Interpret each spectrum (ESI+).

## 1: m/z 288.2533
55.055 2
56.050 3
57.071 5 C4H9+
60.045 19 C2H6NO+
67.055 7 C5H7+
69.070 8 C5H9+
70.066 3
71.086 2
74.024 38 C2H4NO2+
81.070 17 C6H9+
83.086 10 C6H11+
84.081 2
90.055 4 C3H8NO2+
95.086 22 C7H11+
97.101 4 C7H13+
105.070 4
109.101 16 C8H13+
123.117 5 C9H15+
207.213 2
224.238 100 C15H30N+
240.268 3
242.154 4
242.248 60 C15H32NO+
270.243 59 C16H32NO2+
270.279 19
288.254 17 C16H34NO3+ (precursor)
Best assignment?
Likely formula C16H33NO3 ([M+H]+, ion C16H34NO3+). Confidence 0.95. RT = 10.2 min.
Candidates for C16H33NO3 [M+H]+, with the chance of each: CCCCCCCCCCCCCC(O)C(N)C(=O)O (in silico) 0.15 | something else 0.85

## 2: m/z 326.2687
55.055 2 C4H7+
56.050 2 C3H6N+
60.045 27 C2H6NO+
67.055 5 C5H7+
69.070 2 C5H9+
70.066 2 C4H8N+
79.956 2
81.070 9 C6H9+
83.086 2 C6H11+
90.954 2
93.070 2 C7H9+
95.086 14 C7H11+
97.101 2 C7H13+
107.086 3 C8H11+
109.102 7 C8H13+
121.101 5 C9H13+
123.117 3 C9H15+
135.117 6 C10H15+
137.133 2 C10H17+
149.133 2 C11H17+
161.132 2 C12H17+
183.838 2
185.071 2
201.244 2
213.067 6
220.897 2
254.248 4 C16H32NO+
262.189 3
266.249 17 C17H32NO+
280.144 3
284.259 3 C17H34NO2+
308.259 21 C19H34NO2+
309.299 2
326.269 100 C19H36NO3+ (precursor)
Which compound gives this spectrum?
Ion formula C19H36NO3+; adduct and structure open. Confidence 0.99. RT = 10.0 min

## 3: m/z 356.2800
60.045 33 C2H6NO+
67.055 11 C5H7+
70.066 5
79.055 5 C6H7+
81.070 15 C6H9+
93.070 14 C7H9+
95.086 15 C7H11+
107.086 10 C8H11+
109.102 9 C8H13+
121.101 6 C9H13+
128.099 6
133.102 5 C10H13+
147.117 10 C11H15+
275.202 13 C18H27O2+
278.249 21 C18H32NO+
293.210 7
320.260 17 C20H34NO2+
338.270 100 C20H36NO3+
Identity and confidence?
Likely formula C20H37NO4 ([M+H]+, ion C20H38NO4+). Confidence 0.74. RT = 10.1 min

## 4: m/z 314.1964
55.055 6 C4H7+
57.070 5 C4H9+
67.055 3
69.070 10 C5H9+
71.086 5 C5H11+
72.081 5 C4H10N+
74.097 3
79.055 2
81.070 10 C6H9+
83.086 24 C6H11+
84.045 40 C4H6NO+
93.070 10 C7H9+
97.065 3
97.102 6 C7H13+
99.081 2
102.055 31 C4H8NO2+
107.086 9 C8H11+
109.102 3
111.081 2
121.101 5 C9H13+
130.050 82 C5H8NO3+
141.128 3
142.131 2
148.061 100 C5H10NO4+
149.133 19 C11H17+
167.143 15 C11H19O+
251.164 5 C15H23O3+
268.192 2
278.221 6
296.230 10
297.336 3
314.197 19 C16H28NO5+ (precursor)
Which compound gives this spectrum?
Ion formula C16H28NO5+; adduct and structure open. Confidence 0.99. RT = 10.1 min

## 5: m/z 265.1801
55.055 4 C4H7+
57.070 2 C4H9+
69.070 10 C5H9+
81.070 4 C6H9+
83.086 7 C6H11+
93.070 3 C7H9+
95.086 3 C7H11+
97.065 2 C6H9O+
105.070 3 C8H9+
107.086 4 C8H11+
109.065 2 C7H9O+
109.101 2 C8H13+
111.080 2 C7H11O+
119.085 2 C9H11+
125.023 7 C6H5O3+
125.060 4 C7H9O2+
125.096 1 C8H13O+
131.085 2 C10H11+
133.101 2 C10H13+
135.080 3 C9H11O+
137.096 2 C9H13O+
141.055 10 C7H9O3+
145.101 3 C11H13+
149.096 2 C10H13O+
149.132 4 C11H17+
153.055 19 C8H9O3+
163.111 3 C11H15O+
173.132 2 C13H17+
177.091 2 C11H13O2+
181.086 3 C10H13O3+
189.164 2 C14H21+
195.101 6 C11H15O3+
209.118 10 C12H17O3+
219.174 2 C15H23O+
223.133 6 C13H19O3+
265.180 100 C16H25O3+ (precursor)
What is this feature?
Likely formula C16H24O3 ([M+H]+, ion C16H25O3+). Confidence 0.82. RT = 10.3 min.
Candidates for C16H24O3 [M+H]+, with the chance of each: C=CCCCCCCCCc1cc(OC)cc(=O)o1 (in silico) 0.18 | something else 0.82

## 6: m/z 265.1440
67.055 5 C5H7+
69.070 2
71.050 2
79.054 3 C6H7+
81.070 10 C6H9+
83.086 3 C6H11+
91.054 2
93.070 4 C7H9+
95.086 4 C7H11+
97.065 2
105.070 3
107.086 7 C8H11+
121.101 7 C9H13+
125.023 9 C6H5O3+
125.060 3 C7H9O2+
125.096 7 C8H13O+
129.070 2
131.086 6 C10H11+
139.112 5 C9H15O+
141.055 17 C7H9O3+
145.101 2
149.096 7 C10H13O+
153.055 65 C8H9O3+
161.097 2
169.050 3 C8H9O4+
177.055 2
189.091 2
223.063 2
223.133 14 C13H19O3+
224.065 14
225.043 4
226.044 19
228.023 4
237.149 3 C14H21O3+
247.133 2
265.144 100 C15H21O4+ (precursor)
Identity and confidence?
Ion formula C15H21O4+; adduct and structure open. Confidence 0.98. RT = 9.7 min.
Candidates for C15H20O4 [M+H]+, with the chance of each: COc1cc(C=CCCCCCC(C)=O)oc(=O)c1 (in silico) 0.13 | 4-methoxy-6-[(E)-2-(4-methoxycyclohexyl)ethenyl]pyran-2-one, COc1cc(C=CC2CCC(OC)CC2)oc(=O)c1 0.03 | something else 0.84

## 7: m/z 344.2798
60.045 33 C2H6NO+
67.055 7 C5H7+
70.066 4
81.070 13 C6H9+
83.086 2 C6H11+
93.070 3 C7H9+
95.086 18 C7H11+
97.101 2 C7H13+
107.086 3 C8H11+
109.101 9 C8H13+
121.101 6 C9H13+
123.117 4 C9H15+
135.117 8 C10H15+
149.133 4 C11H17+
241.236 3
254.248 5 C16H32NO+
266.248 28 C17H32NO+
284.259 8 C17H34NO2+
308.259 26 C19H34NO2+
326.269 100 C19H36NO3+
344.280 4 C19H38NO4+ (precursor)
What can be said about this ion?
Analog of Cer 20:1;O2; mass difference +1.9793, +O -CH2. Likely C19H37NO4, observed as [M+H]+. The scaffold is a hypothesis. RT = 10.0 min

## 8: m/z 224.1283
137.965 2
155.975 6
156.983 3
177.957 2
182.118 84 C10H16NO2+
182.962 2
200.974 4
210.113 100 C11H16NO3+
224.128 48 C12H18NO3+ (precursor)
Annotation?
Ion formula C12H18NO3+; adduct and structure open. Confidence 0.98. RT = 9.8 min

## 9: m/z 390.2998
81.071 17 C6H9+
95.086 13 C7H11+
100.076 32 C5H10NO+
105.070 24 C8H9+
107.086 11 C8H11+
109.102 12 C8H13+
119.086 10 C9H11+
121.102 13 C9H13+
125.097 10 C8H13O+
131.086 13 C10H11+
133.102 15 C10H13+
135.118 11 C10H15+
145.102 12 C11H13+
147.117 21 C11H15+
149.133 9 C11H17+
157.102 12 C12H13+
159.117 77 C12H15+
161.133 32 C12H17+
173.133 30 C13H17+
175.112 11 C12H15O+
175.148 9 C13H19+
177.128 15 C12H17O+
185.133 25 C14H17+
187.149 10 C14H19+
191.143 10 C13H19O+
197.133 10 C15H17+
199.149 43 C15H19+
209.133 10 C16H17+
213.165 17 C16H21+
223.149 14
319.242 46 C24H31+
337.252 59 C24H33O+
354.279 60 C24H36NO+
355.265 25 C24H35O2+
372.290 100 C24H38NO2+
390.301 13 C24H40NO3+ (precursor)
Best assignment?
Likely formula C24H39NO3 ([M+H]+, ion C24H40NO3+). Likely class: Steroids and steroid derivatives. Confidence 0.87. RT = 9.8 min.
Candidates for C24H39NO3 [M+H]+, with the chance of each: CC(CCC(N)=O)C1CCC2C3C(=O)CC4CC(O)CCC4(C)C3CCC12C 0.13 | CC(CCC(N)=O)C1CCC2C3CC(=O)C4CC(O)CCC4(C)C3CCC12C (in silico) 0.11 | something else 0.76

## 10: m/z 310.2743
55.055 4 C4H7+
56.050 2
57.070 2
60.045 53 C2H6NO+
67.055 11 C5H7+
69.070 9 C5H9+
70.066 2 C4H8N+
79.055 5 C6H7+
81.070 18 C6H9+
83.086 8 C6H11+
84.045 3 C4H6NO+
93.070 6 C7H9+
95.086 20 C7H11+
97.065 2
97.101 4 C7H13+
107.086 6 C8H11+
109.101 8 C8H13+
111.081 2 C7H11O+
111.117 2 C8H15+
116.861 2
121.101 5 C9H13+
123.117 5 C9H15+
135.117 5 C10H15+
149.132 2
153.055 8
193.097 5
218.822 2
250.253 24 C17H32N+
256.179 2
264.170 7
265.145 21
268.264 16 C17H34NO+
274.189 6
292.199 6
292.264 14 C19H34NO+
310.274 100 C19H36NO2+ (precursor)
What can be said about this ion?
Ion formula C19H36NO2+; adduct and structure open. Confidence 1.00. RT = 9.7 min

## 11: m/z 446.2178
57.034 3
61.029 4
69.034 32 C4H5O+
81.034 3
83.049 8 C5H7O+
85.028 7 C4H5O2+
87.044 2
91.039 2
93.070 2
99.044 3
105.070 2
107.086 4
111.044 9 C6H7O2+
119.086 100 C9H11+
129.055 10 C6H9O3+
133.065 32 C9H9O+
135.081 16 C9H11O+
147.065 34 C6H11O4+
149.060 8 C9H9O2+
295.118 3
Best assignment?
Ion formula C24H32NO7+; adduct and structure open. This ion alone may not settle the call. Confidence 0.90. RT = 10.5 min

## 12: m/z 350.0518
55.018 5 C3H3O+
69.034 3
87.044 2
97.029 5 C5H5O2+
102.985 16 C3H3O2S+
129.055 2
183.068 9
186.038 4 C11H8NS+
197.081 5 C10H13O4+
208.076 18 C14H10NO+
214.032 69 C12H8NOS+
215.040 20 C12H9NOS+•
216.048 26 C12H10NOS+
228.048 2
230.028 2
230.994 16 C12H7OS2+
231.988 4 C11H6NOS2+
236.071 14 C15H10NO2+
241.055 3
246.005 18 C12H8NOS2+
254.082 3
258.005 100 C13H8NOS2+
267.035 5
274.036 2
285.046 4
290.031 2
291.014 2
292.011 9 C13H10NO3S2+
300.014 9 C15H10NO2S2+
318.026 52 C15H12NO3S2+
350.052 37 C16H16NO4S2+ (precursor)
What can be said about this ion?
Likely formula C16H15NO4S2 ([M+H]+, ion C16H16NO4S2+). Confidence 0.95. RT = 10.0 min

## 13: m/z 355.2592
67.055 2
70.066 14 C4H8N+
81.070 5 C6H9+
83.086 3
95.086 3
112.076 100 C6H10NO+
129.102 10 C6H13N2O+
130.087 9 C6H12NO2+
154.086 5 C8H12NO2+
167.143 5 C11H19O+
171.113 2
172.097 39 C8H14NO3+
189.124 44 C8H17N2O3+
337.250 5 C19H33N2O3+
355.260 12 C19H35N2O4+ (precursor)
What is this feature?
Ion formula C19H35N2O4+; adduct and structure open. Confidence 0.93. RT = 9.7 min

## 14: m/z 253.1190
69.070 6 C5H9+
81.070 3
83.086 3
86.097 46 C5H12N+
95.086 4
97.102 2
107.086 2
109.102 3
112.040 3
139.050 2
140.034 10 C6H6NO3+
151.050 7 C7H7N2O2+
175.149 2
207.113 100 C11H15N2O2+
212.092 3
217.196 3
235.206 2
253.120 10 C12H17N2O4+ (precursor)
Identity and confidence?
Likely formula C12H16N2O4 ([M+H]+, ion C12H17N2O4+). Likely class: Carboxylic acids and derivatives. Confidence 0.98. RT = 9.8 min.
Candidates for C12H16N2O4 [M+H]+, with the chance of each: CCC(C)C(NC(=O)c1ncccc1O)C(=O)O 0.16 | something else 0.84

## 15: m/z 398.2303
57.070 4
62.061 17 C2H8NO+
83.086 5 C6H11+
95.086 5 C7H11+
103.963 3
109.101 11 C8H13+
147.850 3
155.011 5 C3H8O5P+
170.146 3
194.100 3
215.817 3
226.217 5 C14H28NO+
257.211 100 C15H29O3+
293.031 3
What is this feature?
LPE 12:0, C17H36NO7P, [M+H]+; lysophosphatidylethanolamine by its class-specific fragments. RT = 10.0 min

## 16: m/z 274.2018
56.050 12 C3H6N+
57.070 5 C4H9+
67.055 2
71.086 10 C5H11+
74.060 37 C3H8NO+
81.070 5 C6H9+
84.045 3
85.101 4 C6H13+
95.086 7 C7H11+
102.055 64 C4H8NO2+
120.066 100 C4H10NO3+
155.143 4 C10H19O+
159.068 2
172.076 3
210.186 3
228.138 5
228.196 3
256.191 17 C14H26NO3+
274.202 5 C14H28NO4+ (precursor)
Annotation?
Likely formula C14H27NO4 ([M+H]+, ion C14H28NO4+). Confidence 0.99. RT = 10.2 min.
Candidates for C14H27NO4 [M+H]+, with the chance of each: Thr-C10:0, CCCCCCCCCC(=O)NC(C(=O)O)C(C)O (in silico) 0.11 | something else 0.89

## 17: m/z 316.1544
87.044 6 C4H7O2+
144.081 11 C10H10N+
212.107 80 C14H14NO+
230.118 100 C14H16NO2+
256.264 2
270.148 5 C17H20NO2+
298.145 3
What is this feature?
Likely formula C18H21NO4 ([M+H]+, ion C18H22NO4+). Confidence 0.76. RT = 9.9 min

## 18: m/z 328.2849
55.055 9 C4H7+
57.070 7 C4H9+
60.045 59 C2H6NO+
67.055 19 C5H7+
69.070 12 C5H9+
70.065 6 C4H8N+
71.086 8 C5H11+
74.097 14 C4H12N+
81.070 33 C6H9+
83.086 11 C6H11+
93.070 10 C7H9+
95.086 29 C7H11+
96.995 17
97.102 7 C7H13+
107.086 9 C8H11+
109.102 11 C8H13+
110.104 9
119.087 6
121.101 9 C9H13+
123.117 12 C9H15+
135.116 10 C10H15+
231.079 7
247.206 11 C17H27O+
249.222 13 C17H29O+
250.253 36 C17H32N+
264.233 25 C17H30NO+
265.217 14 C17H29O2+
268.264 24 C17H34NO+
275.202 8
292.264 16 C19H34NO+
305.945 6
310.274 100 C19H36NO2+
328.284 58 C19H38NO3+ (precursor)
Which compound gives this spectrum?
Ion formula C19H38NO3+; adduct and structure open. Confidence 1.00. RT = 9.9 min

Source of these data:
Organism: Bacteroides thetaiotaomicron
MS platform: Q Exactive
Strain: VPI-5482
Extract: C18 SPE, methanol-water (1:1)
Medium: PSB
Method: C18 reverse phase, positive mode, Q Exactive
Treatment: Fries extract
Time: 72 h
Dataset: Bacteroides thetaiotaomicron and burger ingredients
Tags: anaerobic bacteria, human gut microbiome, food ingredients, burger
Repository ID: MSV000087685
